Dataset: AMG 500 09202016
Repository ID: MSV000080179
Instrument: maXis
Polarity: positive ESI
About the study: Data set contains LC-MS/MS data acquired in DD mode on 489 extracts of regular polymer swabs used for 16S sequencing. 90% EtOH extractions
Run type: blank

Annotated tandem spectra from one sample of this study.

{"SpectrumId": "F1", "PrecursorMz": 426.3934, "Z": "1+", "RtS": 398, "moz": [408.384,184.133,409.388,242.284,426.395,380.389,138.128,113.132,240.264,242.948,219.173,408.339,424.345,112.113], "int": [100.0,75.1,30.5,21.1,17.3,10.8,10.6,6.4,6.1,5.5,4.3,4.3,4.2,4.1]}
Likely formula C26H51NO3 ([M+H]+, ion C26H52NO3+).
Peaks: 426.395 precursor; 408.384 C26H50NO2+ loss of H2O; 380.389 C25H50NO+ loss of CH2O2; 242.284 C16H36N+ loss of C10H16O3; 219.173 C15H23O+; 184.133 C10H18NO2+; 138.128 C9H16N+; 113.132 C8H17+
Ranked candidates for C26H51NO3 [M+H]+: CCCCCCCCCCCCCCCCNC(=O)CCCCCCCCC(=O)O (in silico), p=0.18; other, p=0.82

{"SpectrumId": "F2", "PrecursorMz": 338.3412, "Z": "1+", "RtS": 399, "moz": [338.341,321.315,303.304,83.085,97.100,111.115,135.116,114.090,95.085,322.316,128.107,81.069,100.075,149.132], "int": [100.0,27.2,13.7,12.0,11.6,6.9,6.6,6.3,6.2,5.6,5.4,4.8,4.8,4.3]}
[M+H]+ of FA 22:1 amide, C22H43NO; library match, given at the level the spectrum supports.
Peaks: 338.341 precursor; 321.315 C22H41O+ loss of NH3; 303.304 C22H39+ loss of H2O + NH3; 149.132 C11H17+ loss of C11H27NO; 135.116 C10H15+; 128.107 C7H14NO+; 114.090 C6H12NO+; 100.075 C5H10NO+; 97.100 C7H13+; 95.085 C7H11+; 83.085 C6H11+; 81.069 C6H9+

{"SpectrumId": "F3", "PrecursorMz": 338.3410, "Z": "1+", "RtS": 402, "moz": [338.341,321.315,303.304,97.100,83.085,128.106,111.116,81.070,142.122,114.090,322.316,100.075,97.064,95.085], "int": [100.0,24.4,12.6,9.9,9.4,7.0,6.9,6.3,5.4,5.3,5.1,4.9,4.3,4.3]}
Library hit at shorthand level: FA 22:1 amide | C22H43NO | [M+H]+.
Peaks: 338.341 precursor; 321.315 C22H41O+ loss of NH3; 303.304 C22H39+ loss of H2O + NH3; 142.122 C8H16NO+ loss of C14H28; 128.106 C7H14NO+; 114.090 C6H12NO+; 111.116 C8H15+; 100.075 C5H10NO+; 97.100 C7H13+; 97.064 C6H9O+; 95.085 C7H11+; 83.085 C6H11+; 81.070 C6H9+

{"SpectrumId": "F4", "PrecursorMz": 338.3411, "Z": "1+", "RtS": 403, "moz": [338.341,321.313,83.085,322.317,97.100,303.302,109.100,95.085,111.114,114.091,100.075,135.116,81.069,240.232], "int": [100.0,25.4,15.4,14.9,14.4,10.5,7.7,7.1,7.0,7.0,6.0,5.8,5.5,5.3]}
Likely formula C22H43NO ([M+H]+, ion C22H44NO+). Class: Fatty Acyls.
Peaks: 338.341 precursor; 321.313 C22H41O+ loss of NH3; 303.302 C22H39+ loss of H2O + NH3; 240.232 C15H30NO+ loss of C7H14; 114.091 C6H12NO+; 109.100 C8H13+; 100.075 C5H10NO+; 97.100 C7H13+; 95.085 C7H11+; 83.085 C6H11+

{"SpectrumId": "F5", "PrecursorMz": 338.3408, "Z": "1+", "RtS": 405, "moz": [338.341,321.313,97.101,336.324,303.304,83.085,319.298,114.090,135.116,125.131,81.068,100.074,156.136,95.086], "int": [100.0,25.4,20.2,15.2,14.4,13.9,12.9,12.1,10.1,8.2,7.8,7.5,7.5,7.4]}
Likely formula C22H43NO ([M+H]+, ion C22H44NO+).
Peaks: 338.341 precursor; 321.313 C22H41O+ loss of NH3; 303.304 C22H39+ loss of H2O + NH3; 135.116 C10H15+; 114.090 C6H12NO+; 97.101 C7H13+; 95.086 C7H11+; 83.085 C6H11+

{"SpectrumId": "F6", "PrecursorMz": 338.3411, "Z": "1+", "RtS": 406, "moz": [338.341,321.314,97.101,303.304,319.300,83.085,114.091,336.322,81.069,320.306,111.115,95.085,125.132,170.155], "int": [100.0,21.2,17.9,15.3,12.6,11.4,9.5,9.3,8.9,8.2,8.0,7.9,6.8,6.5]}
Likely formula C22H43NO ([M+H]+, ion C22H44NO+).
Peaks: 338.341 precursor; 321.314 C22H41O+ loss of NH3; 303.304 C22H39+ loss of H2O + NH3; 125.132 C9H17+; 114.091 C6H12NO+; 97.101 C7H13+; 95.085 C7H11+; 83.085 C6H11+; 81.069 C6H9+

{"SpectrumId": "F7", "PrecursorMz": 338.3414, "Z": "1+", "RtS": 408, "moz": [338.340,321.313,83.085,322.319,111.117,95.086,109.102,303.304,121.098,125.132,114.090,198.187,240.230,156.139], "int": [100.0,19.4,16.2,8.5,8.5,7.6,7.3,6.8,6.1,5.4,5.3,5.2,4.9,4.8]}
Likely formula C22H43NO ([M+H]+, ion C22H44NO+).
Peaks: 338.340 precursor; 321.313 C22H41O+ loss of NH3; 303.304 C22H39+ loss of H2O + NH3; 156.139 C9H18NO+ loss of C13H26; 125.132 C9H17+; 111.117 C8H15+; 109.102 C8H13+; 95.086 C7H11+; 83.085 C6H11+

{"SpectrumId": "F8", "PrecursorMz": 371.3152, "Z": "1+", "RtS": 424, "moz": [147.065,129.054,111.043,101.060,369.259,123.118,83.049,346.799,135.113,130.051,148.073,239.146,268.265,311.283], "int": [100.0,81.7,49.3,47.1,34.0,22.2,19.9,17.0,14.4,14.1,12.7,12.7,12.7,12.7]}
Ion formula C22H43O4+; adduct and structure open.
Peaks: 147.065 C6H11O4+; 129.054 C6H9O3+; 111.043 C6H7O2+; 101.060 C5H9O2+; 83.049 C5H7O+

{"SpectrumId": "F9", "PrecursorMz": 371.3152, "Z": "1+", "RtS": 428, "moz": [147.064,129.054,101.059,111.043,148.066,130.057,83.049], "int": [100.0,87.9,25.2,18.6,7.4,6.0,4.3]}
Putatively Di(2-ethylhexyl) adipate (C22H42O4, [M+H]+): CCCCC(CC)COC(=O)CCCCC(=O)OCC(CC)CCCC Regioisomers cannot be ruled out by MS2.
Peaks: 129.054 C6H9O3+; 111.043 C6H7O2+; 101.059 C5H9O2+

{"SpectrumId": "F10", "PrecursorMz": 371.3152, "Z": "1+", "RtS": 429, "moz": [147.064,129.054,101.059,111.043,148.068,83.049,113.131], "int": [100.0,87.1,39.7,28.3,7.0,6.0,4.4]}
Neutral formula C22H42O4 ([M+H]+); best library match Di(2-ethylhexyl) adipate, SMILES CCCCC(CC)COC(=O)CCCCC(=O)OCC(CC)CCCC. Regioisomers cannot be ruled out by MS2.
Peaks: 147.064 C6H11O4+; 129.054 C6H9O3+; 111.043 C6H7O2+; 101.059 C5H9O2+

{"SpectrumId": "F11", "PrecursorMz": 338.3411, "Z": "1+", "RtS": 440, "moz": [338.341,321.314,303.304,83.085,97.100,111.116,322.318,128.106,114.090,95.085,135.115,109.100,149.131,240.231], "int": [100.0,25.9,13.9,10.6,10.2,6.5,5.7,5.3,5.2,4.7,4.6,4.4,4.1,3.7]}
[M+H]+ of FA 22:1 amide, C22H43NO; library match, given at the level the spectrum supports.
Peaks: 338.341 precursor; 321.314 C22H41O+ loss of NH3; 303.304 C22H39+ loss of H2O + NH3; 240.231 C15H30NO+ loss of C7H14; 149.131 C11H17+ loss of C11H27NO; 114.090 C6H12NO+; 111.116 C8H15+; 109.100 C8H13+; 97.100 C7H13+; 95.085 C7H11+; 83.085 C6H11+

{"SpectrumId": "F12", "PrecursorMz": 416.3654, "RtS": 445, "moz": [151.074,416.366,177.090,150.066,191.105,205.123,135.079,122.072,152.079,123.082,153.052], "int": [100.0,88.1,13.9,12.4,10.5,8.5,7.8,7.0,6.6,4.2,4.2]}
No confident match or formula.

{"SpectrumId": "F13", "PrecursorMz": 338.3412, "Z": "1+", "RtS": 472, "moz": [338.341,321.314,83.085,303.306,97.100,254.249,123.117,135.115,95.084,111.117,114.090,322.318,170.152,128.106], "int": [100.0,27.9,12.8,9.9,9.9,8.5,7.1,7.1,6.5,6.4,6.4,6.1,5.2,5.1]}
Likely formula C22H43NO ([M+H]+, ion C22H44NO+). Class: Fatty Acyls.
Peaks: 338.341 precursor; 321.314 C22H41O+ loss of NH3; 254.249 C16H32NO+ loss of C6H12; 123.117 C9H15+; 111.117 C8H15+; 95.084 C7H11+; 83.085 C6H11+

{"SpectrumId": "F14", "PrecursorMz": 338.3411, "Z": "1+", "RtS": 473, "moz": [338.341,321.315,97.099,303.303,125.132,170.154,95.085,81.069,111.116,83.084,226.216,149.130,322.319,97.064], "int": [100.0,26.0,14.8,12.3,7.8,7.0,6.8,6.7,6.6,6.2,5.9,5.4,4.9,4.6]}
Likely formula C22H43NO ([M+H]+, ion C22H44NO+). Class: Fatty Acyls.
Peaks: 338.341 precursor; 321.315 C22H41O+ loss of NH3; 303.303 C22H39+ loss of H2O + NH3; 226.216 C14H28NO+ loss of C8H16; 170.154 C10H20NO+ loss of C12H24; 125.132 C9H17+; 111.116 C8H15+; 97.064 C6H9O+; 95.085 C7H11+; 83.084 C6H11+

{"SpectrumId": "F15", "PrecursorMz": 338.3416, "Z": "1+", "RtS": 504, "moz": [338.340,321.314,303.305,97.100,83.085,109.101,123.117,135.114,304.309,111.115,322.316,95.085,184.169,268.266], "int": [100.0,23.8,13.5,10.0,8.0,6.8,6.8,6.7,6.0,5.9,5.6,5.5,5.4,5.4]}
Likely formula C22H43NO ([M+H]+, ion C22H44NO+). Class: Fatty Acyls.
Peaks: 338.340 precursor; 321.314 C22H41O+ loss of NH3; 303.305 C22H39+ loss of H2O + NH3; 184.169 C11H22NO+ loss of C11H22; 123.117 C9H15+; 109.101 C8H13+; 97.100 C7H13+; 95.085 C7H11+; 83.085 C6H11+

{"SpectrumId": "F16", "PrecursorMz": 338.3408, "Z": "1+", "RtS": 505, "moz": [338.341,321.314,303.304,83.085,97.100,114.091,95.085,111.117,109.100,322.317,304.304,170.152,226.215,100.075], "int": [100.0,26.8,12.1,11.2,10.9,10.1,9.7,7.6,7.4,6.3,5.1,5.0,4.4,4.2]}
Likely formula C22H43NO ([M+H]+, ion C22H44NO+).
Peaks: 338.341 precursor; 321.314 C22H41O+ loss of NH3; 303.304 C22H39+ loss of H2O + NH3; 226.215 C14H28NO+ loss of C8H16; 114.091 C6H12NO+; 111.117 C8H15+; 109.100 C8H13+; 100.075 C5H10NO+; 97.100 C7H13+; 95.085 C7H11+; 83.085 C6H11+

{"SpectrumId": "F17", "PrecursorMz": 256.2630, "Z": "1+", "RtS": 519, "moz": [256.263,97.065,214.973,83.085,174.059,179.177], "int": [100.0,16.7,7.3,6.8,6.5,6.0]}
Ion formula C16H34NO+; adduct and structure open.
Peaks: 256.263 precursor; 97.065 C6H9O+ loss of C10H25N; 83.085 C6H11+ loss of C10H23NO

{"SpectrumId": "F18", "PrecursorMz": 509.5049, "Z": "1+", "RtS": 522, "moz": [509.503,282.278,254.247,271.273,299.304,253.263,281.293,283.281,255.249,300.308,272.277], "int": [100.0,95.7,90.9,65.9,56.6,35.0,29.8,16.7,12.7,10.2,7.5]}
Likely formula C32H64N2O2 ([M+H]+, ion C32H65N2O2+).
Peaks: 509.503 precursor; 299.304 C18H39N2O+; 282.278 C18H36NO+; 281.293 C18H37N2+; 271.273 C16H35N2O+; 254.247 C16H32NO+; 253.263 C16H33N2+
Ranked candidates for C32H64N2O2 [M+H]+: N-[2-(tetradecanoylamino)ethyl]hexadecanamide, CCCCCCCCCCCCCCCC(=O)NCCNC(=O)CCCCCCCCCCCCC, p=0.50; other, p=0.50

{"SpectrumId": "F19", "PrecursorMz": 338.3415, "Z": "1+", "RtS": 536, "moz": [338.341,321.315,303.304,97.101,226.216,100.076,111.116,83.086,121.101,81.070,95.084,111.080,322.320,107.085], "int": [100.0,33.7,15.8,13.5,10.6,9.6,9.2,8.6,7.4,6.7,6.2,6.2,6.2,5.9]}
Likely formula C22H43NO ([M+H]+, ion C22H44NO+).
Peaks: 338.341 precursor; 321.315 C22H41O+ loss of NH3; 303.304 C22H39+ loss of H2O + NH3; 226.216 C14H28NO+ loss of C8H16; 121.101 C9H13+; 111.116 C8H15+; 111.080 C7H11O+; 107.085 C8H11+; 100.076 C5H10NO+; 97.101 C7H13+; 83.086 C6H11+; 81.070 C6H9+

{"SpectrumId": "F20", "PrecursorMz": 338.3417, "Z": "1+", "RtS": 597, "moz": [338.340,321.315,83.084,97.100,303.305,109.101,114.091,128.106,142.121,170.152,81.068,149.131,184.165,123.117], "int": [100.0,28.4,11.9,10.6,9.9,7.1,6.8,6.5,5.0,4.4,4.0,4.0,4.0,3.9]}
Likely formula C22H43NO ([M+H]+, ion C22H44NO+).
Peaks: 338.340 precursor; 321.315 C22H41O+ loss of NH3; 303.305 C22H39+ loss of H2O + NH3; 128.106 C7H14NO+; 123.117 C9H15+; 114.091 C6H12NO+; 109.101 C8H13+; 97.100 C7H13+

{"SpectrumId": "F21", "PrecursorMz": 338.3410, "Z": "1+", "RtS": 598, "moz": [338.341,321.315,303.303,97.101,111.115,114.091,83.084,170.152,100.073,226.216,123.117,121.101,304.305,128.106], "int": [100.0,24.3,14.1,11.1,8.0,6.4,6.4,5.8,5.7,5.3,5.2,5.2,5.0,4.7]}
Likely formula C22H43NO ([M+H]+, ion C22H44NO+).
Peaks: 338.341 precursor; 321.315 C22H41O+ loss of NH3; 303.303 C22H39+ loss of H2O + NH3; 226.216 C14H28NO+ loss of C8H16; 123.117 C9H15+; 121.101 C9H13+; 114.091 C6H12NO+; 97.101 C7H13+; 83.084 C6H11+

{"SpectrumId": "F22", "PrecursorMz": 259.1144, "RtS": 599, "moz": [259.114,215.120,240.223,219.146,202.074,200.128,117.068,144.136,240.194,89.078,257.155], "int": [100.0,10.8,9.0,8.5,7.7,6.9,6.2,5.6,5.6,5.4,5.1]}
No annotation.

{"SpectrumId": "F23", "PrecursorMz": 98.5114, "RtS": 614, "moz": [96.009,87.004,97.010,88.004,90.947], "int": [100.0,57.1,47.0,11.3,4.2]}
Not annotated.

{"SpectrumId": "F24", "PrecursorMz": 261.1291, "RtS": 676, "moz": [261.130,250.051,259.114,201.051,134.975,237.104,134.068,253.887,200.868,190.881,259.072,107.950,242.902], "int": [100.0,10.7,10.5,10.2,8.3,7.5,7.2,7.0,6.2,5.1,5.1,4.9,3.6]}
Unknown.

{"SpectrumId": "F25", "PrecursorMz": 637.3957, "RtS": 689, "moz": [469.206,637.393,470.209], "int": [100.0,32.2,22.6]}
Not annotated.

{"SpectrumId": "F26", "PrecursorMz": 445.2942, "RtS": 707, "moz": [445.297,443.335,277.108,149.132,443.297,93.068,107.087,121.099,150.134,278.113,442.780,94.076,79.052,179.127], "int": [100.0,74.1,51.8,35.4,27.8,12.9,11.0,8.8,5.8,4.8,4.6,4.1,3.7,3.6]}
Not annotated.

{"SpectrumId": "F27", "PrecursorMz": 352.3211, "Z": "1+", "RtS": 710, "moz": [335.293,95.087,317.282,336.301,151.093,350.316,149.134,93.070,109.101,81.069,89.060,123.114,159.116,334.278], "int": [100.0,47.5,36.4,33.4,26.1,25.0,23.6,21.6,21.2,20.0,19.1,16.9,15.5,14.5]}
Ion formula C22H42NO2+; adduct and structure open.
Peaks: 335.293 C22H39O2+ loss of NH3; 317.282 C22H37O+ loss of H2O + NH3; 159.116 C12H15+ loss of C10H27NO2; 109.101 C8H13+; 93.070 C7H9+; 81.069 C6H9+

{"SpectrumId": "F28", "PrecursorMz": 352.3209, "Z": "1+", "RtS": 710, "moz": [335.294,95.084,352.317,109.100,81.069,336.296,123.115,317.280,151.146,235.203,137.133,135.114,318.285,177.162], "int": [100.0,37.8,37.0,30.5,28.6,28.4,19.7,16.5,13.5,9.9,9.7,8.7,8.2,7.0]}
Ion formula C22H42NO2+; adduct and structure open.
Peaks: 352.317 precursor; 335.294 C22H39O2+ loss of NH3; 137.133 C10H17+; 109.100 C8H13+; 81.069 C6H9+

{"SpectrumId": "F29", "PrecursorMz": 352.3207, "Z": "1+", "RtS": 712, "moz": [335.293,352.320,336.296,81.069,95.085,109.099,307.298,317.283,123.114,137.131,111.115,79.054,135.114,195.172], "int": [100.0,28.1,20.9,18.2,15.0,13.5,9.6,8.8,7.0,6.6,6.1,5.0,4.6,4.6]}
Ion formula C22H42NO2+; adduct and structure open.
Peaks: 352.320 precursor; 335.293 C22H39O2+ loss of NH3; 317.283 C22H37O+ loss of H2O + NH3; 307.298 C21H39O+ loss of CH3NO; 137.131 C10H17+; 95.085 C7H11+; 81.069 C6H9+; 79.054 C6H7+

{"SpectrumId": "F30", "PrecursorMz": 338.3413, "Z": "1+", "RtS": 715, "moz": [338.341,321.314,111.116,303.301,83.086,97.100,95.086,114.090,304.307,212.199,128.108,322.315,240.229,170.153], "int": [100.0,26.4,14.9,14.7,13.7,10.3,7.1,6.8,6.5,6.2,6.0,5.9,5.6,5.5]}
Ion formula C22H44NO+; adduct and structure open. Class: Fatty Acyls.
Peaks: 338.341 precursor; 321.314 C22H41O+ loss of NH3; 170.153 C10H20NO+ loss of C12H24; 128.108 C7H14NO+; 111.116 C8H15+; 97.100 C7H13+; 95.086 C7H11+; 83.086 C6H11+

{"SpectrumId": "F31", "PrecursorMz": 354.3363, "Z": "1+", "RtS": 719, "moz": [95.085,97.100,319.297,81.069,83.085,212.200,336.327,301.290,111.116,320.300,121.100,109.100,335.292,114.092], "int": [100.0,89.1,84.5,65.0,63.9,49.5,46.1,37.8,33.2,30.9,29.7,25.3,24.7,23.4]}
Likely formula C22H43NO2 ([M+H]+, ion C22H44NO2+).
Peaks: 336.327 C22H42NO+ loss of H2O; 319.297 C22H39O+ loss of H2O + NH3; 301.290 C22H37+ loss of 2 H2O + NH3; 212.200 C13H26NO+ loss of C9H18O; 114.092 C6H12NO+; 111.116 C8H15+; 109.100 C8H13+; 97.100 C7H13+; 95.085 C7H11+; 83.085 C6H11+; 81.069 C6H9+

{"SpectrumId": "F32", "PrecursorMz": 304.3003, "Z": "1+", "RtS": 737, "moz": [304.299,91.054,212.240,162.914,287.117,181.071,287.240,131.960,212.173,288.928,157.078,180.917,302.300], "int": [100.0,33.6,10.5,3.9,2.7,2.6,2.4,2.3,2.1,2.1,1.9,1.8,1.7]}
Ion formula C21H38N+; adduct and structure open.
Peaks: 304.299 precursor; 91.054 C7H7+
